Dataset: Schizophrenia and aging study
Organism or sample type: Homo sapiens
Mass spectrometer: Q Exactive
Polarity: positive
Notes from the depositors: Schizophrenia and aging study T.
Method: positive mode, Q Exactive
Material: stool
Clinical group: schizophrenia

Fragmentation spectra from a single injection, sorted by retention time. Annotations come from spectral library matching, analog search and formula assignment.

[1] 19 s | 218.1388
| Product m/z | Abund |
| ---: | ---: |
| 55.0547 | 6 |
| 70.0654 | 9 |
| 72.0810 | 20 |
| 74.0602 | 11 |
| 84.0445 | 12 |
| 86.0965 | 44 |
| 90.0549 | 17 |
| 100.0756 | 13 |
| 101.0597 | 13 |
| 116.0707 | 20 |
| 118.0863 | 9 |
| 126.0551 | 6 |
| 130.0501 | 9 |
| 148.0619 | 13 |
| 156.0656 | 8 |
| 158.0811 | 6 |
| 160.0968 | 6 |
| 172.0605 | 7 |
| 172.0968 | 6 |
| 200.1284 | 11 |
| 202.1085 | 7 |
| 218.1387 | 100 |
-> Composition C10H20NO4+; not identified further. Class: Carboxylic acids and derivatives.
Fragment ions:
- 218.1387 C10H20NO4+ (precursor)
- 200.1284 C10H18NO3+ (loss of H2O)
- 172.0968 C8H14NO3+ (loss of C2H6O)
- 160.0968 C7H14NO3+ (loss of C3H6O)
- 158.0811 C7H12NO3+ (loss of C3H8O)
- 156.0656 C7H10NO3+ (loss of C3H10O)
- 130.0501 C5H8NO3+ (loss of C5H12O)
- 118.0863 C5H12NO2+ (loss of C5H8O2)
- 116.0707 C5H10NO2+ (loss of C5H10O2)
- 101.0597 C5H9O2+ (loss of C5H11NO2)
- 100.0756 C5H10NO+ (loss of C5H10O3)
- 90.0549 C3H8NO2+ (loss of C7H12O2)
- 86.0965 C5H12N+ (loss of C5H8O4)
- 84.0445 C4H6NO+ (loss of C6H14O3)
- 74.0602 C3H8NO+ (loss of C7H12O3)
- 72.0810 C4H10N+ (loss of C6H10O4)
- 70.0654 C4H8N+ (loss of C6H12O4)
- 55.0547 C4H7+ (loss of C6H13NO4)

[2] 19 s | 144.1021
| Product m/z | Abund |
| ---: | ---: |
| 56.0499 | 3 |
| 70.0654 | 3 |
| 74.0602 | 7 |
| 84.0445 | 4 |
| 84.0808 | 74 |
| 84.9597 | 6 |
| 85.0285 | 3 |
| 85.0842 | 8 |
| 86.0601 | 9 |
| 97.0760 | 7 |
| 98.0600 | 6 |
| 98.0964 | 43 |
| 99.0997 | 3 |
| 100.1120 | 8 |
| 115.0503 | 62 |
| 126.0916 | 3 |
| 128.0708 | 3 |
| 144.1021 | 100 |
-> Composition C7H14NO2+; not identified further.
Fragment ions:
- 144.1021 C7H14NO2+ (precursor)
- 128.0708 C6H10NO2+ (loss of CH4)
- 126.0916 C7H12NO+ (loss of H2O)
- 100.1120 C6H14N+ (loss of CO2)
- 98.0964 C6H12N+ (loss of CH2O2)
- 98.0600 C5H8NO+ (loss of C2H6O)
- 86.0601 C4H8NO+ (loss of C3H6O)
- 85.0285 C4H5O2+ (loss of C3H9N)
- 84.0808 C5H10N+ (loss of C2H4O2)
- 84.0445 C4H6NO+ (loss of C3H8O)
- 74.0602 C3H8NO+ (loss of C4H6O)
- 70.0654 C4H8N+ (loss of C3H6O2)
- 56.0499 C3H6N+ (loss of C4H8O2)

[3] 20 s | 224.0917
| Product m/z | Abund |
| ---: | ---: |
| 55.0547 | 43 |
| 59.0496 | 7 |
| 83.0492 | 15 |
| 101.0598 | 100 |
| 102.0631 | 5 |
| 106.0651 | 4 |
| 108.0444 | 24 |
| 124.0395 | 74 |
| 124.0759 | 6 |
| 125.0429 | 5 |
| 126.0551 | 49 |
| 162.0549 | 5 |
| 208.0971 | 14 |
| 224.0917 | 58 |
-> Composition C11H14NO4+; not identified further.
Fragment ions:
- 224.0917 C11H14NO4+ (precursor)
- 162.0549 C9H8NO2+ (loss of C2H6O2)
- 126.0551 C6H8NO2+ (loss of C5H6O2)
- 124.0759 C7H10NO+ (loss of C4H4O3)
- 124.0395 C6H6NO2+ (loss of C5H8O2)
- 108.0444 C6H6NO+ (loss of C5H8O3)
- 106.0651 C7H8N+ (loss of C4H6O4)
- 101.0598 C5H9O2+ (loss of C6H5NO2)
- 83.0492 C5H7O+ (loss of C6H7NO3)
- 59.0496 C3H7O+ (loss of C8H7NO3)
- 55.0547 C4H7+ (loss of C7H7NO4)

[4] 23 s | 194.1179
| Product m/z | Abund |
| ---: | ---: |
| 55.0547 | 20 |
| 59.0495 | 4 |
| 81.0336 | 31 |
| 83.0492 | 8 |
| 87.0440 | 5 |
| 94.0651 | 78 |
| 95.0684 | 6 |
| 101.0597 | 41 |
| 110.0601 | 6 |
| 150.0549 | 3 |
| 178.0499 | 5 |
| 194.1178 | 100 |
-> Composition C11H16NO2+; not identified further.
Fragment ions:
- 194.1178 C11H16NO2+ (precursor)
- 150.0549 C8H8NO2+ (loss of C3H8)
- 110.0601 C6H8NO+ (loss of C5H8O)
- 101.0597 C5H9O2+ (loss of C6H7N)
- 94.0651 C6H8N+ (loss of C5H8O2)
- 87.0440 C4H7O2+ (loss of C7H9N)
- 83.0492 C5H7O+ (loss of C6H9NO)
- 81.0336 C5H5O+ (loss of C6H11NO)
- 59.0495 C3H7O+ (loss of C8H9NO)
- 55.0547 C4H7+ (loss of C7H9NO2)
Ranked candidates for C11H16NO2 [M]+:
- 5-(4-methylpyridin-1-ium-1-yl)pentanoic acid, Cc1cc[n+](CCCCC(=O)O)cc1, p=7%
- 5-(2-methylpyridin-1-ium-1-yl)pentanoic acid, Cc1cccc[n+]1CCCCC(=O)O, p=7%
- something else, p=86%

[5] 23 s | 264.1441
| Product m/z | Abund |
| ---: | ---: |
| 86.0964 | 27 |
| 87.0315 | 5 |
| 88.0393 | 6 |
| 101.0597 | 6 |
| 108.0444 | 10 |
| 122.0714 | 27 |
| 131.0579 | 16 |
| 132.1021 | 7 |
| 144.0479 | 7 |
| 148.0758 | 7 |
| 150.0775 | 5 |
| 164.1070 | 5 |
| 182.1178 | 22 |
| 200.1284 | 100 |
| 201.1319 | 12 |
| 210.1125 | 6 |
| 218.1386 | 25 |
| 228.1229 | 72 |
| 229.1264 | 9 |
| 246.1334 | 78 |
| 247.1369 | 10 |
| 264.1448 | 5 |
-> Likely formula C11H21NO6 ([M+H]+, ion C11H22NO6+). Class: Carboxylic acids and derivatives.
Fragment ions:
- 264.1448 C11H22NO6+ (precursor)
- 246.1334 C11H20NO5+ (loss of H2O)
- 228.1229 C11H18NO4+ (loss of 2 H2O)
- 218.1386 C10H20NO4+ (loss of CH2O2)
- 210.1125 C11H16NO3+ (loss of 3 H2O)
- 200.1284 C10H18NO3+ (loss of CH2O2 + H2O)
- 182.1178 C10H16NO2+ (loss of CH6O4)
- 164.1070 C10H14NO+ (loss of CH8O5)
- 148.0758 C9H10NO+ (loss of C2H12O5)
- 132.1021 C6H14NO2+ (loss of C5H8O4)
- 108.0444 C6H6NO+ (loss of C5H16O5)
- 101.0597 C5H9O2+ (loss of C6H13NO4)
- 88.0393 C3H6NO2+ (loss of C8H16O4)
- 86.0964 C5H12N+ (loss of C6H10O6)
Ranked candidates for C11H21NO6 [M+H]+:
- CC(C)CC(NCC(=O)C(O)C(O)CO)C(=O)O, p=19%
- CC(C)CC(NCC1(O)OCC(O)C1O)C(=O)O (in silico), p=6%
- something else, p=75%

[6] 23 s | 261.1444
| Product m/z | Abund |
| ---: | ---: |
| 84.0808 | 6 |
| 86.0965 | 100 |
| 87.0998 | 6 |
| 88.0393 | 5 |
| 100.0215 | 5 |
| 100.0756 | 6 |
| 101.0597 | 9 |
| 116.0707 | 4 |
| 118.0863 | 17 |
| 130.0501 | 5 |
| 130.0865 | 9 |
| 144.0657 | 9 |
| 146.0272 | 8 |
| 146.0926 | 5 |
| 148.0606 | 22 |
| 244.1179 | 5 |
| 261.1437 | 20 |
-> Likely formula C11H20N2O5 ([M+H]+, ion C11H21N2O5+). Class: Carboxylic acids and derivatives.
Fragment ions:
- 261.1437 C11H21N2O5+ (precursor)
- 244.1179 C11H18NO5+ (loss of NH3)
- 148.0606 C5H10NO4+ (loss of C6H11NO)
- 144.0657 C6H10NO3+ (loss of C5H11NO2)
- 130.0865 C6H12NO2+ (loss of C5H9NO3)
- 130.0501 C5H8NO3+ (loss of C6H13NO2)
- 118.0863 C5H12NO2+ (loss of C6H9NO3)
- 116.0707 C5H10NO2+ (loss of C6H11NO3)
- 101.0597 C5H9O2+ (loss of C6H12N2O3)
- 100.0756 C5H10NO+ (loss of C6H11NO4)
- 88.0393 C3H6NO2+ (loss of C8H15NO3)
- 86.0965 C5H12N+ (loss of C6H9NO5)
- 84.0808 C5H10N+ (loss of C6H11NO5)
Ranked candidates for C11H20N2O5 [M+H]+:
- Leu-Glu, CC(C)CC(N)C(=O)NC(CCC(=O)O)C(=O)O, p=11%
- Isoleucylglutamate, CCC(C)C(N)C(=O)NC(CCC(=O)O)C(=O)O, p=5%
- something else, p=84%

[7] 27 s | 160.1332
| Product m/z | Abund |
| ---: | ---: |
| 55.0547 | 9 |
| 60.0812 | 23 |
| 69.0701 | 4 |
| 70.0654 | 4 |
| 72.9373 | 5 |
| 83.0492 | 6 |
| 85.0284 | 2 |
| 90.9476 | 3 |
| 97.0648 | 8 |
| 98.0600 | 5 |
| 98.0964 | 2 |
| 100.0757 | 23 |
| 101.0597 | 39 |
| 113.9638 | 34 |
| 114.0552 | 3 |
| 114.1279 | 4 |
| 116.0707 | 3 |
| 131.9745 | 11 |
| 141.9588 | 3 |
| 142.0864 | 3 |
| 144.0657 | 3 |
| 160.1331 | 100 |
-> Composition C8H18NO2+; not identified further.
Fragment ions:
- 160.1331 C8H18NO2+ (precursor)
- 116.0707 C5H10NO2+ (loss of C3H8)
- 114.1279 C7H16N+ (loss of CH2O2)
- 101.0597 C5H9O2+ (loss of C3H9N)
- 100.0757 C5H10NO+ (loss of C3H8O)
- 98.0964 C6H12N+ (loss of C2H6O2)
- 98.0600 C5H8NO+ (loss of C3H10O)
- 97.0648 C6H9O+ (loss of C2H9NO)
- 85.0284 C4H5O2+ (loss of C4H13N)
- 83.0492 C5H7O+ (loss of C3H11NO)
- 70.0654 C4H8N+ (loss of C4H10O2)
- 69.0701 C5H9+ (loss of C3H9NO2)
- 60.0812 C3H10N+ (loss of C5H8O2)
- 55.0547 C4H7+ (loss of C4H11NO2)

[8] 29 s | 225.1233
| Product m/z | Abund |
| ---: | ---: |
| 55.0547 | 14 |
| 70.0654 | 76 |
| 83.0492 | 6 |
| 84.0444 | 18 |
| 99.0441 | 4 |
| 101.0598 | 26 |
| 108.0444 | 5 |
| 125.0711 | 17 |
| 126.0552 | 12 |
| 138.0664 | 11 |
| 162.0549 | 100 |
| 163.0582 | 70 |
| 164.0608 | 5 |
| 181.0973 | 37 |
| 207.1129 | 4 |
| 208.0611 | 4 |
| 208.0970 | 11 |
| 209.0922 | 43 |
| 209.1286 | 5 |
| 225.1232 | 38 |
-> Composition C11H17N2O3+; not identified further.
Fragment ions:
- 225.1232 C11H17N2O3+ (precursor)
- 209.0922 C10H13N2O3+ (loss of CH4)
- 208.0970 C11H14NO3+ (loss of NH3)
- 207.1129 C11H15N2O2+ (loss of H2O)
- 181.0973 C9H13N2O2+ (loss of C2H4O)
- 162.0549 C9H8NO2+ (loss of C2H9NO)
- 126.0552 C6H8NO2+ (loss of C5H9NO)
- 125.0711 C6H9N2O+ (loss of C5H8O2)
- 108.0444 C6H6NO+ (loss of C5H11NO2)
- 101.0598 C5H9O2+ (loss of C6H8N2O)
- 99.0441 C5H7O2+ (loss of C6H10N2O)
- 84.0444 C4H6NO+ (loss of C7H11NO2)
- 83.0492 C5H7O+ (loss of C6H10N2O2)
- 70.0654 C4H8N+ (loss of C7H9NO3)
- 55.0547 C4H7+ (loss of C7H10N2O3)

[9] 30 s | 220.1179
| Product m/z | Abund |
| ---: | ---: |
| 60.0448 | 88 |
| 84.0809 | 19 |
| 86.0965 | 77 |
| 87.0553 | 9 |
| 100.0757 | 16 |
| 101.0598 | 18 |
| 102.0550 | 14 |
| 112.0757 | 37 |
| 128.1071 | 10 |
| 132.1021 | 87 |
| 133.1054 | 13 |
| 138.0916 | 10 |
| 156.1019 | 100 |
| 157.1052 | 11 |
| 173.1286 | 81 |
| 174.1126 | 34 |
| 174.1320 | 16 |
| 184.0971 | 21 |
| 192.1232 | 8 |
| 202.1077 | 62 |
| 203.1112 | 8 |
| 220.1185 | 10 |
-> Likely formula C9H17NO5 ([M+H]+, ion C9H18NO5+). Class: Carboxylic acids and derivatives.
Fragment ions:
- 220.1185 C9H18NO5+ (precursor)
- 202.1077 C9H16NO4+ (loss of H2O)
- 192.1232 C8H18NO4+ (loss of CO)
- 184.0971 C9H14NO3+ (loss of 2 H2O)
- 174.1126 C8H16NO3+ (loss of CH2O2)
- 156.1019 C8H14NO2+ (loss of CH2O2 + H2O)
- 138.0916 C8H12NO+ (loss of CH6O4)
- 132.1021 C6H14NO2+ (loss of C3H4O3)
- 128.1071 C7H14NO+ (loss of C2H4O4)
- 112.0757 C6H10NO+ (loss of C3H8O4)
- 102.0550 C4H8NO2+ (loss of C5H10O3)
- 101.0598 C5H9O2+ (loss of C4H9NO3)
- 100.0757 C5H10NO+ (loss of C4H8O4)
- 86.0965 C5H12N+ (loss of C4H6O5)
- 84.0809 C5H10N+ (loss of C4H8O5)
- 60.0448 C2H6NO+ (loss of C7H12O4)

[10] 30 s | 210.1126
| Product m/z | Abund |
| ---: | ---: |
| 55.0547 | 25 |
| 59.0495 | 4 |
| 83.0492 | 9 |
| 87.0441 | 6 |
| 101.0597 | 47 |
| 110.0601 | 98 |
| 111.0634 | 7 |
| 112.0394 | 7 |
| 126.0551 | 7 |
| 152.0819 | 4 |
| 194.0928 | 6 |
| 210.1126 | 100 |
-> Composition C11H16NO3+; not identified further.
Fragment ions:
- 210.1126 C11H16NO3+ (precursor)
- 126.0551 C6H8NO2+ (loss of C5H8O)
- 112.0394 C5H6NO2+ (loss of C6H10O)
- 110.0601 C6H8NO+ (loss of C5H8O2)
- 101.0597 C5H9O2+ (loss of C6H7NO)
- 87.0441 C4H7O2+ (loss of C7H9NO)
- 83.0492 C5H7O+ (loss of C6H9NO2)
- 59.0495 C3H7O+ (loss of C8H9NO2)
- 55.0547 C4H7+ (loss of C7H9NO3)
Ranked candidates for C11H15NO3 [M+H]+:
- 5-(4-methyl-2-oxo-1-pyridinyl)pentanoic acid, Cc1ccn(CCCCC(=O)O)c(=O)c1, p=6%
- 5-(3-methyl-2-oxo-1-pyridinyl)pentanoic acid, Cc1cccn(CCCCC(=O)O)c1=O, p=4%
- something else, p=90%

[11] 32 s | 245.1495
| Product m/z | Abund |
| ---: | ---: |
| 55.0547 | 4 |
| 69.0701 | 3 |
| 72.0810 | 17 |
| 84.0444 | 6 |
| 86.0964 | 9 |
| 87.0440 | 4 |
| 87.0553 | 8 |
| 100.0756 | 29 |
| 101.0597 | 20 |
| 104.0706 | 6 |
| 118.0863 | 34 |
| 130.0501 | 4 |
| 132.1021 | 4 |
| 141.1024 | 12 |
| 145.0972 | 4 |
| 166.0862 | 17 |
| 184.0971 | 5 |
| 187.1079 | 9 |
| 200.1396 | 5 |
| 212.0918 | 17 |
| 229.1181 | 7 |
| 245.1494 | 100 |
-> Composition C11H21N2O4+; not identified further. Class: Carboxylic acids and derivatives.
Fragment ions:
- 245.1494 C11H21N2O4+ (precursor)
- 229.1181 C10H17N2O4+ (loss of CH4)
- 187.1079 C8H15N2O3+ (loss of C3H6O)
- 184.0971 C9H14NO3+ (loss of C2H7NO)
- 166.0862 C9H12NO2+ (loss of C2H9NO2)
- 145.0972 C6H13N2O2+ (loss of C5H8O2)
- 141.1024 C7H13N2O+ (loss of C4H8O3)
- 132.1021 C6H14NO2+ (loss of C5H7NO2)
- 130.0501 C5H8NO3+ (loss of C6H13NO)
- 118.0863 C5H12NO2+ (loss of C6H9NO2)
- 104.0706 C4H10NO2+ (loss of C7H11NO2)
- 101.0597 C5H9O2+ (loss of C6H12N2O2)
- 100.0756 C5H10NO+ (loss of C6H11NO3)
- 87.0553 C3H7N2O+ (loss of C8H14O3)
- 87.0440 C4H7O2+ (loss of C7H14N2O2)
- 86.0964 C5H12N+ (loss of C6H9NO4)
- 84.0444 C4H6NO+ (loss of C7H15NO3)
- 72.0810 C4H10N+ (loss of C7H11NO4)
- 69.0701 C5H9+ (loss of C6H12N2O4)
- 55.0547 C4H7+ (loss of C7H14N2O4)

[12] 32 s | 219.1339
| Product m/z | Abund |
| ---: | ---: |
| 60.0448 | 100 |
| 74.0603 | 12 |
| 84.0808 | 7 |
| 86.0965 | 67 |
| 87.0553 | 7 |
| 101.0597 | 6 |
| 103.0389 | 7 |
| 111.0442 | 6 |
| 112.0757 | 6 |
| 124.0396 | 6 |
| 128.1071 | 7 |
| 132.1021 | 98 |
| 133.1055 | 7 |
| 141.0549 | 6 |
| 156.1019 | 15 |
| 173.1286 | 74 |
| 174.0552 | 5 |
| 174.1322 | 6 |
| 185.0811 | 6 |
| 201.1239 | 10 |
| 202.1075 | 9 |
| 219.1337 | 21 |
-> Likely formula C9H18N2O4 ([M+H]+, ion C9H19N2O4+). Class: Carboxylic acids and derivatives.
Fragment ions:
- 219.1337 C9H19N2O4+ (precursor)
- 202.1075 C9H16NO4+ (loss of NH3)
- 201.1239 C9H17N2O3+ (loss of H2O)
- 173.1286 C8H17N2O2+ (loss of CH2O2)
- 156.1019 C8H14NO2+ (loss of CH5NO2)
- 141.0549 C7H9O3+ (loss of C2H10N2O)
- 132.1021 C6H14NO2+ (loss of C3H5NO2)
- 128.1071 C7H14NO+ (loss of C2H5NO3)
- 124.0396 C6H6NO2+ (loss of C3H13NO2)
- 112.0757 C6H10NO+ (loss of C3H9NO3)
- 111.0442 C6H7O2+ (loss of C3H12N2O2)
- 103.0389 C4H7O3+ (loss of C5H12N2O)
- 101.0597 C5H9O2+ (loss of C4H10N2O2)
- 87.0553 C3H7N2O+ (loss of C6H12O3)
- 86.0965 C5H12N+ (loss of C4H7NO4)
- 84.0808 C5H10N+ (loss of C4H9NO4)
- 74.0603 C3H8NO+ (loss of C6H11NO3)
- 60.0448 C2H6NO+ (loss of C7H13NO3)
Ranked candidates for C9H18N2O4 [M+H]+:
- Ser-Ile, CCC(C)C(NC(=O)C(N)CO)C(=O)O, p=6%
- Serylleucine, CC(C)CC(NC(=O)C(N)CO)C(=O)O, p=5%
- something else, p=89%

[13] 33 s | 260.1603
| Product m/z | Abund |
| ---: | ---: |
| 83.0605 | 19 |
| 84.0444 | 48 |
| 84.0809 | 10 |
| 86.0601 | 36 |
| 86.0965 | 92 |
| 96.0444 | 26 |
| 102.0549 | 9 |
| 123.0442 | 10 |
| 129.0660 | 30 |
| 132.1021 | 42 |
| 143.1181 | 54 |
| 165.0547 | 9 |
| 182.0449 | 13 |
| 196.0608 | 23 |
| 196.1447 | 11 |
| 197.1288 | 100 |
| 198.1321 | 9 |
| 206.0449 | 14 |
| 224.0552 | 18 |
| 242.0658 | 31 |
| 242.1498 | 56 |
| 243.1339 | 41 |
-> Likely formula C11H21N3O4 ([M+H]+, ion C11H22N3O4+). Class: Carboxylic acids and derivatives.
Fragment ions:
- 243.1339 C11H19N2O4+ (loss of NH3)
- 242.1498 C11H20N3O3+ (loss of H2O)
- 197.1288 C10H17N2O2+ (loss of CH5NO2)
- 196.1447 C10H18N3O+ (loss of CH2O2 + H2O)
- 143.1181 C7H15N2O+ (loss of C4H7NO3)
- 132.1021 C6H14NO2+ (loss of C5H8N2O2)
- 129.0660 C5H9N2O2+ (loss of C6H13NO2)
- 123.0442 C7H7O2+ (loss of C4H15N3O2)
- 102.0549 C4H8NO2+ (loss of C7H14N2O2)
- 96.0444 C5H6NO+ (loss of C6H16N2O3)
- 86.0965 C5H12N+ (loss of C6H10N2O4)
- 86.0601 C4H8NO+ (loss of C7H14N2O3)
- 84.0809 C5H10N+ (loss of C6H12N2O4)
- 84.0444 C4H6NO+ (loss of C7H16N2O3)
- 83.0605 C4H7N2+ (loss of C7H15NO4)
Ranked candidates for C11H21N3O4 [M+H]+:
- Gln-Ile, CCC(C)C(NC(=O)C(N)CCC(N)=O)C(=O)O, p=10%
- Gln-Leu, CC(C)CC(NC(=O)C(N)CCC(N)=O)C(=O)O, p=6%
- something else, p=84%

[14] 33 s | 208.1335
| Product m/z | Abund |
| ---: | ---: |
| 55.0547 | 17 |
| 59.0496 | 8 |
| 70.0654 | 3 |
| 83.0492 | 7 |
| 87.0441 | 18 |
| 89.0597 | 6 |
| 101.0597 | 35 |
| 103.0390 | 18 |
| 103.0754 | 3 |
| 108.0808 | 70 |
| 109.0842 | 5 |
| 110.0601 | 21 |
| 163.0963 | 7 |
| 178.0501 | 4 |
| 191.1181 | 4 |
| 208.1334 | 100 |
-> Composition C12H18NO2+; not identified further.
Fragment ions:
- 208.1334 C12H18NO2+ (precursor)
- 110.0601 C6H8NO+ (loss of C6H10O)
- 108.0808 C7H10N+ (loss of C5H8O2)
- 103.0754 C5H11O2+ (loss of C7H7N)
- 101.0597 C5H9O2+ (loss of C7H9N)
- 87.0441 C4H7O2+ (loss of C8H11N)
- 83.0492 C5H7O+ (loss of C7H11NO)
- 70.0654 C4H8N+ (loss of C8H10O2)
- 59.0496 C3H7O+ (loss of C9H11NO)
- 55.0547 C4H7+ (loss of C8H11NO2)

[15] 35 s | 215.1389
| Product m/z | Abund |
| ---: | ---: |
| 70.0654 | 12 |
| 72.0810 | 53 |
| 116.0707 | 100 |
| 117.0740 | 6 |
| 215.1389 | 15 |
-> Valylproline, C10H18N2O3, [M+H]+, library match (level 2). SMILES CC(C)C(N)C(=O)N1CCCC1C(=O)O. Class: Organic acids and derivatives / Carboxylic acids and derivatives.
Fragment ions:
- 215.1389 C10H19N2O3+ (precursor)
- 116.0707 C5H10NO2+ (loss of C5H9NO)
- 72.0810 C4H10N+ valine immonium
- 70.0654 C4H8N+ pyrrolinium (proline/pyrrolidine immonium)

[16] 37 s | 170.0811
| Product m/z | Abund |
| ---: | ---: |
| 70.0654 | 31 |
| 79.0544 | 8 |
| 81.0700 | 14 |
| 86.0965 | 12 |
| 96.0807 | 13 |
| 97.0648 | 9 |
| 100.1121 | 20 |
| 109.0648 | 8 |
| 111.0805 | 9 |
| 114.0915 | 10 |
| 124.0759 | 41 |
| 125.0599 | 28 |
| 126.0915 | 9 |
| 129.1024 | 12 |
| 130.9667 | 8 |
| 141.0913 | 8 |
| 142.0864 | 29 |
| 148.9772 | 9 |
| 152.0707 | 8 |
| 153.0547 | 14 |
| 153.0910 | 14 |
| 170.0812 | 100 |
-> Composition C8H12NO3+; not identified further.
Fragment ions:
- 170.0812 C8H12NO3+ (precursor)
- 153.0547 C8H9O3+ (loss of NH3)
- 152.0707 C8H10NO2+ (loss of H2O)
- 142.0864 C7H12NO2+ (loss of CO)
- 126.0915 C7H12NO+ (loss of CO2)
- 125.0599 C7H9O2+ (loss of CH3NO)
- 124.0759 C7H10NO+ (loss of CH2O2)
- 114.0915 C6H12NO+ (loss of C2O2)
- 111.0805 C7H11O+ (loss of CHNO2)
- 109.0648 C7H9O+ (loss of CH3NO2)
- 97.0648 C6H9O+ (loss of C2H3NO2)
- 96.0807 C6H10N+ (loss of C2H2O3)
- 86.0965 C5H12N+ (loss of C3O3)
- 81.0700 C6H9+ (loss of C2H3NO3)
- 79.0544 C6H7+ (loss of C2H5NO3)
- 70.0654 C4H8N+ (loss of C4H4O3)

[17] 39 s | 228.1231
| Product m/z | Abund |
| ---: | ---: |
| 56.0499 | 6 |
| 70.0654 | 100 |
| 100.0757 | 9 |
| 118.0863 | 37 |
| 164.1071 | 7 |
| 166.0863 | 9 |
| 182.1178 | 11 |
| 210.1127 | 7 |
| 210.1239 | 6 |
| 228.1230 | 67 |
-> Likely formula C11H17NO4 ([M+H]+, ion C11H18NO4+).
Fragment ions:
- 228.1230 C11H18NO4+ (precursor)
- 210.1127 C11H16NO3+ (loss of H2O)
- 182.1178 C10H16NO2+ (loss of CH2O2)
- 166.0863 C9H12NO2+ (loss of C2H6O2)
- 164.1071 C10H14NO+ (loss of CH2O2 + H2O)
- 118.0863 C5H12NO2+ (loss of C6H6O2)
- 100.0757 C5H10NO+ (loss of C6H8O3)
- 70.0654 C4H8N+ (loss of C7H10O4)
- 56.0499 C3H6N+ (loss of C8H12O4)
Ranked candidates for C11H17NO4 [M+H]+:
- 3-[2-(2-Hydroxyphenoxy)ethylamino]propane-1,2-diol, OCC(O)CNCCOc1ccccc1O, p=33%
- 2-[2-hydroxy-3-(2-hydroxyethylamino)propoxy]phenol, OCCNCC(O)COc1ccccc1O, p=3%
- something else, p=64%

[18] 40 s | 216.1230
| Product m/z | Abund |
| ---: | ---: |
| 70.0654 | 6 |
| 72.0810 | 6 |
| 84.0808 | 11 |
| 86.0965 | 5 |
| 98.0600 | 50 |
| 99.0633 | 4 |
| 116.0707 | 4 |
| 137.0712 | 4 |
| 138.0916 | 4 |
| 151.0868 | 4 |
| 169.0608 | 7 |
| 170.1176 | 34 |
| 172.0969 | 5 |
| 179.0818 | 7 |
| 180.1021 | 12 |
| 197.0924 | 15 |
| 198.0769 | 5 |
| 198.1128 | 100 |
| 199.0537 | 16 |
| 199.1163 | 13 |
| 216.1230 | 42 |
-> Likely formula C10H17NO4 ([M+H]+, ion C10H18NO4+).
Fragment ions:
- 216.1230 C10H18NO4+ (precursor)
- 198.1128 C10H16NO3+ (loss of H2O)
- 180.1021 C10H14NO2+ (loss of 2 H2O)
- 172.0969 C8H14NO3+ (loss of C2H4O)
- 170.1176 C9H16NO2+ (loss of CH2O2)
- 138.0916 C8H12NO+ (loss of C2H6O3)
- 116.0707 C5H10NO2+ (loss of C5H8O2)
- 98.0600 C5H8NO+ (loss of C5H10O3)
- 86.0965 C5H12N+ (loss of C5H6O4)
- 84.0808 C5H10N+ (loss of C5H8O4)
- 72.0810 C4H10N+ (loss of C6H8O4)
- 70.0654 C4H8N+ (loss of C6H10O4)

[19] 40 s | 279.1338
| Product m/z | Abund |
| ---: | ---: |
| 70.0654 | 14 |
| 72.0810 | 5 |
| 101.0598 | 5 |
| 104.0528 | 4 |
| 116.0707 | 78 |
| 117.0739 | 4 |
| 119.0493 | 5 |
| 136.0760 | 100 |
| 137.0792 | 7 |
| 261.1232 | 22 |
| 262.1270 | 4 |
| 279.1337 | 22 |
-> Formula C14H18N2O4, ion [M+H]+. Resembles tyrosyl-proline (NC(Cc1ccc(O)cc1)C(=O)N1CCCC1C(=O)O) but not peak for peak; possibly an isomer. Class: Organic acids and derivatives > Carboxylic acids and derivatives.
Fragment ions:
- 279.1337 C14H19N2O4+ (precursor)
- 136.0760 C8H10NO+ (loss of C6H9NO3)
- 119.0493 C8H7O+ (loss of C6H12N2O3)
- 116.0707 C5H10NO2+ (loss of C9H9NO2)
- 72.0810 C4H10N+
- 70.0654 C4H8N+

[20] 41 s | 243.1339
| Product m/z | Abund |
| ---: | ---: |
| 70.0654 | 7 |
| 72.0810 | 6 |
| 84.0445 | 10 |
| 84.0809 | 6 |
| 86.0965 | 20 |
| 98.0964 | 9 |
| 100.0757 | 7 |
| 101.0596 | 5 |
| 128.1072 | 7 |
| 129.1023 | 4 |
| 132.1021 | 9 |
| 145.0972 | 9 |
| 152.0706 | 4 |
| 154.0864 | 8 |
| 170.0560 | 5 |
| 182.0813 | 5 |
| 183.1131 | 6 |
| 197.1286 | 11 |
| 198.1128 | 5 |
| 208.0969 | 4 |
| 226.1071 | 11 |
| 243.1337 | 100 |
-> Likely formula C11H18N2O4 ([M+H]+, ion C11H19N2O4+).
Fragment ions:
- 243.1337 C11H19N2O4+ (precursor)
- 226.1071 C11H16NO4+ (loss of NH3)
- 208.0969 C11H14NO3+ (loss of H2O + NH3)
- 198.1128 C10H16NO3+ (loss of CH3NO)
- 197.1286 C10H17N2O2+ (loss of CH2O2)
- 183.1131 C9H15N2O2+ (loss of C2H4O2)
- 182.0813 C9H12NO3+ (loss of C2H7NO)
- 154.0864 C8H12NO2+ (loss of C3H7NO2)
- 152.0706 C8H10NO2+ (loss of C3H9NO2)
- 145.0972 C6H13N2O2+ (loss of C5H6O2)
- 132.1021 C6H14NO2+ (loss of C5H5NO2)
- 129.1023 C6H13N2O+ (loss of C5H6O3)
- 128.1072 C7H14NO+ (loss of C4H5NO3)
- 101.0596 C5H9O2+ (loss of C6H10N2O2)
- 100.0757 C5H10NO+ (loss of C6H9NO3)
- 98.0964 C6H12N+ (loss of C5H7NO4)
- 86.0965 C5H12N+ (loss of C6H7NO4)
- 84.0809 C5H10N+ (loss of C6H9NO4)
- 84.0445 C4H6NO+ (loss of C7H13NO3)
- 72.0810 C4H10N+ (loss of C7H9NO4)
- 70.0654 C4H8N+ (loss of C7H11NO4)

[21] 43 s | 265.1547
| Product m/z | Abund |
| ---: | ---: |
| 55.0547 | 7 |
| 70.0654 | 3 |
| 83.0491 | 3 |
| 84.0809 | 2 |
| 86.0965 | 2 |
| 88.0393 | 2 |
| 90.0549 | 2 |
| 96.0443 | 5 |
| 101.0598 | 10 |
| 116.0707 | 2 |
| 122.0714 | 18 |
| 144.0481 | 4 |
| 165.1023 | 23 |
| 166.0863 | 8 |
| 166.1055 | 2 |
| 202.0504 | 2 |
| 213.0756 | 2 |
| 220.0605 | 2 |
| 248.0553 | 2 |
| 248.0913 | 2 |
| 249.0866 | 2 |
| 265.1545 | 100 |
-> Composition C14H21N2O3+; not identified further.
Fragment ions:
- 265.1545 C14H21N2O3+ (precursor)
- 166.0863 C9H12NO2+ (loss of C5H9NO)
- 165.1023 C9H13N2O+ (loss of C5H8O2)
- 116.0707 C5H10NO2+ (loss of C9H11NO)
- 101.0598 C5H9O2+ (loss of C9H12N2O)
- 96.0443 C5H6NO+ (loss of C9H15NO2)
- 90.0549 C3H8NO2+ (loss of C11H13NO)
- 88.0393 C3H6NO2+ (loss of C11H15NO)
- 86.0965 C5H12N+ (loss of C9H9NO3)
- 84.0809 C5H10N+ (loss of C9H11NO3)
- 83.0491 C5H7O+ (loss of C9H14N2O2)
- 70.0654 C4H8N+ (loss of C10H13NO3)
- 55.0547 C4H7+

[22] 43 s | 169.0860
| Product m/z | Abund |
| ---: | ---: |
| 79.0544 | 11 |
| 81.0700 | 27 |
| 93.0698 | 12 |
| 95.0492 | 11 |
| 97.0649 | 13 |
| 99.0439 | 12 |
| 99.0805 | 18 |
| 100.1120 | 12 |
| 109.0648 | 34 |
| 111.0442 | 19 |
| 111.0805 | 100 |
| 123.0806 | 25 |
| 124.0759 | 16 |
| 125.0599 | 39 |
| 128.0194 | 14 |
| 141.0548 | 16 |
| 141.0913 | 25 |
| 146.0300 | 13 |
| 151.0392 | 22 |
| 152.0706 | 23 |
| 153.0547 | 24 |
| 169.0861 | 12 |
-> Composition C9H13O3+; not identified further.
Fragment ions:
- 169.0861 C9H13O3+ (precursor)
- 153.0547 C8H9O3+ (loss of CH4)
- 141.0913 C8H13O2+ (loss of CO)
- 141.0548 C7H9O3+ (loss of C2H4)
- 125.0599 C7H9O2+ (loss of C2H4O)
- 123.0806 C8H11O+ (loss of CH2O2)
- 111.0805 C7H11O+ (loss of C2H2O2)
- 111.0442 C6H7O2+ (loss of C3H6O)
- 109.0648 C7H9O+ (loss of C2H4O2)
- 99.0805 C6H11O+ (loss of C3H2O2)
- 99.0439 C5H7O2+ (loss of C4H6O)
- 97.0649 C6H9O+ (loss of C3H4O2)
- 95.0492 C6H7O+ (loss of C3H6O2)
- 93.0698 C7H9+ (loss of C2H4O3)
- 81.0700 C6H9+ (loss of C3H4O3)
- 79.0544 C6H7+ (loss of C3H6O3)

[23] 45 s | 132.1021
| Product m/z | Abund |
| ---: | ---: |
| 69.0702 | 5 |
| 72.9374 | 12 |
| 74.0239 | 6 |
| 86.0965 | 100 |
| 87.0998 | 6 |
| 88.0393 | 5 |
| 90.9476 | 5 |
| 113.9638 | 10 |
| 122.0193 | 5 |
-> Likely formula C6H13NO2 ([M+H]+, ion C6H14NO2+). Class: Carboxylic acids and derivatives.
Fragment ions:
- 88.0393 C3H6NO2+ (loss of C3H8)
- 86.0965 C5H12N+ (loss of CH2O2)
- 74.0239 C2H4NO2+ (loss of C4H10)
- 69.0702 C5H9+ (loss of CH5NO2)
Ranked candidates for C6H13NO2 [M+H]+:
- Leucine, CC(C)CC(N)C(=O)O, p=29%
- Isoleucine, CCC(C)C(N)C(=O)O, p=12%
- Norleucine, CCCCC(N)C(=O)O, p=5%
- something else, p=54%

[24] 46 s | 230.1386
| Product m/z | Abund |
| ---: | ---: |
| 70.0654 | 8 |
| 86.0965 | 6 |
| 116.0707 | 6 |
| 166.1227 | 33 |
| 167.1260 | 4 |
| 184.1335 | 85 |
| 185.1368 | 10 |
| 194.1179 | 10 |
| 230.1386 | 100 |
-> Composition C11H20NO4+; not identified further. Class: Carboxylic acids and derivatives.
Fragment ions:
- 230.1386 C11H20NO4+ (precursor)
- 194.1179 C11H16NO2+ (loss of 2 H2O)
- 184.1335 C10H18NO2+ (loss of CH2O2)
- 166.1227 C10H16NO+ (loss of CH2O2 + H2O)
- 116.0707 C5H10NO2+ (loss of C6H10O2)
- 86.0965 C5H12N+ (loss of C6H8O4)
- 70.0654 C4H8N+ (loss of C7H12O4)

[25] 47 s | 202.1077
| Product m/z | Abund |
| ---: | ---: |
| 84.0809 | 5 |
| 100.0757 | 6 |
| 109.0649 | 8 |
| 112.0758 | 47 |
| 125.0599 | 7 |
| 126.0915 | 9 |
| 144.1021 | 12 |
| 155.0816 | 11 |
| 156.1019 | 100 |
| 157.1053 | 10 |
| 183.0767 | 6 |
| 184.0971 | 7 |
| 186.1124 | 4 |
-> Composition C9H16NO4+; not identified further. Class: Carboxylic acids and derivatives.
Fragment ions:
- 184.0971 C9H14NO3+ (loss of H2O)
- 156.1019 C8H14NO2+ (loss of CH2O2)
- 144.1021 C7H14NO2+ (loss of C2H2O2)
- 126.0915 C7H12NO+ (loss of C2H4O3)
- 125.0599 C7H9O2+ (loss of C2H7NO2)
- 112.0758 C6H10NO+ (loss of C3H6O3)
- 109.0649 C7H9O+ (loss of C2H7NO3)
- 100.0757 C5H10NO+ (loss of C4H6O3)
- 84.0809 C5H10N+ (loss of C4H6O4)
